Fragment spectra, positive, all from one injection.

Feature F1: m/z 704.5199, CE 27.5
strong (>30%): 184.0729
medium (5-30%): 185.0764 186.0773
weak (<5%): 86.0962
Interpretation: [M+H]+ of PC 30:1, C38H74NO8P (rule-based lipid annotation). Sum composition; the individual chains are not resolved. Retention 848 s.

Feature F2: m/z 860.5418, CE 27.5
strong (>30%): 675.5330 389.3018 119.0854 [C9H11+] 105.0697 [C8H9+] 67.0543 [C5H7+] 81.0698 [C6H9+] 95.0854 [C7H11+] 93.0697 [C7H9+] 146.9816 133.1010 [C10H13+] 91.0542 [C7H7+] 262.2513 107.0854 [C8H11+] 184.0731 203.1795 [C15H23+]
medium (5-30%): 117.0693 [C9H9+] 131.0855 [C10H11+] 79.0541 [C6H7+] 86.0963 [C5H12N+] 88.1118 [C5H14N+] 69.0700 [C5H9+] 88.0390 [C3H6NO2+] 121.1009 [C9H13+] 109.1011 [C8H13+] 85.1005 [C6H13+] 374.2669 500.8683 195.9931
Interpretation: Likely formula C48H78NO10P ([M+H]+, ion C48H79NO10P+). (p = 0.98). Retention 848 s.

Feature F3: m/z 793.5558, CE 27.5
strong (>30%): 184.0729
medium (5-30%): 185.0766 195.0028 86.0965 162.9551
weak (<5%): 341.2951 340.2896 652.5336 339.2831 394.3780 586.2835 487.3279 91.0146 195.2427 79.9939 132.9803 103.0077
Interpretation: No annotation. Retention 849 s.

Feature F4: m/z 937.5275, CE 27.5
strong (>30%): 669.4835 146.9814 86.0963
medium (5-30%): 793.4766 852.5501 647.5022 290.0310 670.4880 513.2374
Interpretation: No confident match or formula. Retention 853 s.

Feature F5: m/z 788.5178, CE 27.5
strong (>30%): 184.0729
medium (5-30%): 647.5017 [C43H67O4+] 86.0963 [C5H12N+] 540.4763 [C36H62NO2+] 146.9809 95.0855 [C7H11+] 669.4819 [C38H70O7P+] 541.4757 81.0698 [C6H9+]
weak (<5%): 664.4667 599.4984 79.0540 91.0545 67.0542 117.0699 109.1009 105.0699 121.1007
Interpretation: The ion is C45H75NO8P+. Class: Glycerophospholipids. (p = 1.00). Retention 854 s.

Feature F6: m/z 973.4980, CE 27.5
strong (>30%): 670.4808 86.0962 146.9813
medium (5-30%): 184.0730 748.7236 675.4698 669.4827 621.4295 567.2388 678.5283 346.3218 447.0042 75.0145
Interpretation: Unknown. Retention 854 s.

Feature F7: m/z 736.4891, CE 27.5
strong (>30%): 595.4711 [C39H63O4+]
medium (5-30%): 95.0853 [C7H11+] 81.0697 [C6H9+] 71.0855 [C5H11+] 93.0698 [C7H9+] 109.1009 [C8H13+] 211.2052 [C14H27O+] 57.0701 [C4H9+] 79.0540 [C6H7+] 67.0543 [C5H7+] 131.0851 [C10H11+] 85.1010 [C6H13+] 91.0540 [C7H7+] 119.0852 [C9H11+] 105.0698 [C8H9+] 159.1164 [C12H15+] 145.1003 [C11H13+] 285.2422 [C17H33O3+] 69.0699 [C5H9+] 107.0855 [C8H11+] 157.1009 [C12H13+] 97.1009 [C7H13+] 121.1007 [C9H13+]
weak (<5%): 123.1166 [C9H15+] 117.0696 [C9H9+] 184.0727 143.0853 [C11H11+] 133.1009
Interpretation: PE 36:6, C41H70NO8P, [M+H]+; phosphatidylethanolamine by its class-specific fragments. Retention 858 s.

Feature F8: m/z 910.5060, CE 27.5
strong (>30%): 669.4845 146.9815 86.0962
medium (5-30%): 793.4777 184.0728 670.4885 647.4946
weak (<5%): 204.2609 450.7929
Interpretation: Unassigned. Retention 858 s.

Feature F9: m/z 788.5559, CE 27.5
strong (>30%): 184.0730
medium (5-30%): 647.4988 [C36H72O7P+] 86.0962 [C5H12N+]
weak (<5%): 540.4730
Interpretation: ether phosphatidylcholine; PC O-38:8; C46H78NO7P; [M+H]+. Retention 858 s.

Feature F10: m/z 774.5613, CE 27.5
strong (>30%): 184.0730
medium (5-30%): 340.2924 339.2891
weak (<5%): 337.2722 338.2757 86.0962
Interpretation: Unknown. Retention 862 s.

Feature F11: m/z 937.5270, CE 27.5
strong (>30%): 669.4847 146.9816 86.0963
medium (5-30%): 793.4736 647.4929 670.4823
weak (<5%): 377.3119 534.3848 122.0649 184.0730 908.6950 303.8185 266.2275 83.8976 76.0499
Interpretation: Unknown. Retention 864 s.

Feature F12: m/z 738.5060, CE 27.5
strong (>30%): 597.4858 [C39H65O4+] 184.0730
medium (5-30%): 81.0698 [C6H9+] 95.0855 [C7H11+] 67.0543 [C5H7+] 121.1013 [C9H13+] 109.1011 [C8H13+] 93.0698 [C7H9+] 135.1168 [C10H15+] 79.0542 [C6H7+] 123.1167 [C9H15+] 107.0853 [C8H11+] 83.0855 [C6H11+] 133.1010 [C10H13+] 337.2734 [C21H37O3+] 598.4885 147.1164 [C11H15+] 263.2371 [C18H31O+] 149.1326 [C11H17+] 119.0852 [C9H11+] 69.0699 [C5H9+]
weak (<5%): 97.1009 161.1322 261.2206 185.0771 105.0697 91.0541 55.0545
Interpretation: The ion is C41H73NO8P+. Class: Glycerophospholipids. (p = 0.99). Retention 865 s.

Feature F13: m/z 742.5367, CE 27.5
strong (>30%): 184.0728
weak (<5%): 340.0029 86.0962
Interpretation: The ion is C41H77NO8P+. (p = 1.00). Retention 868 s.

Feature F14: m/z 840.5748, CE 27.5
strong (>30%): 339.2885 [C21H39O3+] 387.2884 [C25H39O3+] 184.0729
medium (5-30%): 95.0853 [C7H11+]
weak (<5%): 67.0543 [C5H7+] 81.0699 [C6H9+] 119.0854 93.0700 135.1166 387.2430 91.0540 121.1010 69.0700 192.0034 145.1016 57.0338 526.2812 133.1008 105.0693 111.1166 203.1783 55.0547 109.1010 57.0835
Interpretation: [M+H]+ of PS 40:4, C46H82NO10P. (p = 0.95). Retention 868 s.

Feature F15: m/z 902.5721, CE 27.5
strong (>30%): 339.2886 [C21H39O3+] 625.5176
medium (5-30%): 95.0854 [C7H11+] 81.0698 [C6H9+] 203.1791 [C15H23+] 67.0543 [C5H7+] 109.1011 [C8H13+] 121.1009 [C9H13+] 119.0854 [C9H11+] 69.0699 [C5H9+] 265.2514 [C18H33O+] 83.0854 [C6H11+] 93.0698 [C7H9+] 91.0541 [C7H7+] 97.1011 [C7H13+] 133.1009 [C10H13+] 135.1164 [C10H15+] 105.0699 [C8H9+] 107.0853 [C8H11+] 79.0540 [C6H7+] 393.2993 [C24H41O4+] 57.0702 [C4H9+] 131.0852 [C10H11+] 123.1167 [C9H15+] 149.1326 [C11H17+] 117.0697 [C9H9+] 626.5170 111.1166 [C8H15+]
Interpretation: phosphatidylinositol; PI 38:5; C47H81O13P; [M+NH4]+. Retention 872 s.

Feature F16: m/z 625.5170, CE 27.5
strong (>30%): 339.2886 [C21H39O3+] 95.0854 [C7H11+] 81.0698 [C6H9+] 69.0699 [C5H9+] 67.0543 [C5H7+] 83.0854 [C6H11+] 91.0541 [C7H7+] 119.0853 [C9H11+] 93.0698 [C7H9+] 121.1010 [C9H13+] 109.1010 [C8H13+] 105.0698 [C8H9+] 135.1164 [C10H15+] 79.0542 [C6H7+] 97.1010 [C7H13+] 133.1010 [C10H13+]
medium (5-30%): 107.0853 [C8H11+] 625.5162 [precursor] 57.0702 [C4H9+] 203.1792 [C15H23+] 149.1324 [C11H17+] 131.0852 [C10H11+] 111.1166 [C8H15+] 55.0545 [C4H7+] 71.0854 [C5H11+] 123.1165 [C9H15+] 117.0695 [C9H9+] 265.2516 [C18H33O+]
Interpretation: The ion is C41H69O4+. Class: Glycerolipids. (p = 0.98). Retention 872 s.

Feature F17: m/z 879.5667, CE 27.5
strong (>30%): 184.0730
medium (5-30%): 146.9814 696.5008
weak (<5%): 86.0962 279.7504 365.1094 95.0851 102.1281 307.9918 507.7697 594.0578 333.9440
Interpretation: No annotation. Retention 872 s.

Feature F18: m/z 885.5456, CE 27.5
strong (>30%): 339.2885 [C21H39O3+] 625.5179 95.0853 [C7H11+]
medium (5-30%): 81.0698 [C6H9+] 121.1010 [C9H13+] 119.0853 [C9H11+] 67.0543 [C5H7+] 69.0699 [C5H9+] 109.1010 [C8H13+] 93.0697 [C7H9+] 203.1791 [C15H23+] 91.0541 [C7H7+] 83.0854 [C6H11+] 135.1166 [C10H15+] 133.1007 [C10H13+] 97.1010 [C7H13+] 105.0696 [C8H9+] 265.2522 [C18H33O+] 107.0853 [C8H11+] 269.2255 [C20H29+] 79.0542 [C6H7+] 131.0854 [C10H11+] 149.1322 [C11H17+] 393.2986 [C24H41O4+] 57.0702 [C4H9+] 123.1164 [C9H15+] 117.0697 [C9H9+] 55.0546 [C4H7+]
Interpretation: Likely formula C47H81O13P ([M+H]+, ion C47H82O13P+). Class: Glycerophospholipids. (p = 0.99). Retention 873 s.

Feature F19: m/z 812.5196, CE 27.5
strong (>30%): 385.2728 [C25H37O3+] 91.0541 [C7H7+] 119.0854 [C9H11+] 671.5013 [C45H67O4+] 93.0698 [C7H9+] 81.0698 [C6H9+] 67.0544 [C5H7+] 105.0698 [C8H9+] 95.0854 [C7H11+] 79.0541 [C6H7+] 133.1010 [C10H13+] 131.0853 [C10H11+] 107.0855 [C8H11+] 117.0696 [C9H9+] 203.1791 [C15H23+] 184.0729 145.1011 [C11H13+] 121.1009 [C9H13+] 109.1011 [C8H13+]
medium (5-30%): 147.1167 [C11H15+] 143.0850 [C11H11+] 157.1006 [C12H13+] 161.1322 [C12H17+] 159.1167 [C12H15+] 69.0698 [C5H9+] 129.0697 [C10H9+] 135.1167 [C10H15+] 171.1167 [C13H15+]
Interpretation: The ion is C47H75NO8P+. Class: Glycerophospholipids. (p = 1.00). Retention 873 s.

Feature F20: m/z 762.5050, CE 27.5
strong (>30%): 184.0729 621.4863 [C41H65O4+]
medium (5-30%): 81.0698 [C6H9+] 95.0854 [C7H11+] 67.0543 [C5H7+] 93.0698 [C7H9+] 121.1009 [C9H13+] 91.0540 [C7H7+] 79.0542 [C6H7+] 135.1164 [C10H15+] 69.0699 [C5H9+] 107.0853 [C8H11+] 119.0854 [C9H11+] 83.0854 [C6H11+] 131.0853 [C10H11+] 237.2207 [C16H29O+] 97.1009 [C7H13+] 311.2581 [C19H35O3+] 105.0698 [C8H9+] 109.1009 [C8H13+] 145.1008 [C11H13+] 117.0698 [C9H9+] 133.1006 [C10H13+] 123.1165 [C9H15+]
weak (<5%): 137.1322 [C10H17+] 149.1322 [C11H17+] 354.2777 [C24H36NO+] 111.1168 [C8H15+]
Interpretation: The ion is C43H73NO8P+. Class: Glycerophospholipids. (p = 1.00). Retention 874 s.

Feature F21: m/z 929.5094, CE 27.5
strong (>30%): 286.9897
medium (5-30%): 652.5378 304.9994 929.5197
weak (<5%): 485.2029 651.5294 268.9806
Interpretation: Unknown. Retention 876 s.

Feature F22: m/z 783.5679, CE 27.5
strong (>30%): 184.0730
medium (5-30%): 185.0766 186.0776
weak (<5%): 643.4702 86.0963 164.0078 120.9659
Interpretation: Not annotated. Retention 877 s.

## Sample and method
Instrument: Thermo Q Exactive Orbitrap
Sample metadata: method: positive mode; run type: pooled QC; material: Heart; chromatography: Reversed phase; Imtakt Cadenza CD-C18 (150 x 2.1mm, 3um); treatment: High Fat Diet; genotype: CHCHD10 S55L Het
Study: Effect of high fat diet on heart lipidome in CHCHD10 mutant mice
